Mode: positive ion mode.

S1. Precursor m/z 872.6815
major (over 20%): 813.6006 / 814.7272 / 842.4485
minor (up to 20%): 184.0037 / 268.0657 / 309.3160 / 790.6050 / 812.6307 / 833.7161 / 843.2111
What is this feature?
No annotation. Observed at 22.2 min.

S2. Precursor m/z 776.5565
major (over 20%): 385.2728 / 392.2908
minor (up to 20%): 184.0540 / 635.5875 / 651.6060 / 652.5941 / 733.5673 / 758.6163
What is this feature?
The ion is C45H79NO7P+. Estimated probability 0.99. Observed at 21.5 min.

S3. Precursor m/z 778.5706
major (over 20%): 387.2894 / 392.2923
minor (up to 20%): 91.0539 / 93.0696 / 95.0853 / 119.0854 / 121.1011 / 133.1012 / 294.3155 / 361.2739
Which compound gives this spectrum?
The ion is C45H81NO7P+. Class: Glycerophospholipids. Estimated probability 1.00. Observed at 21.8 min.

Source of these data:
Acquired on: LTQ Velos ETD
Study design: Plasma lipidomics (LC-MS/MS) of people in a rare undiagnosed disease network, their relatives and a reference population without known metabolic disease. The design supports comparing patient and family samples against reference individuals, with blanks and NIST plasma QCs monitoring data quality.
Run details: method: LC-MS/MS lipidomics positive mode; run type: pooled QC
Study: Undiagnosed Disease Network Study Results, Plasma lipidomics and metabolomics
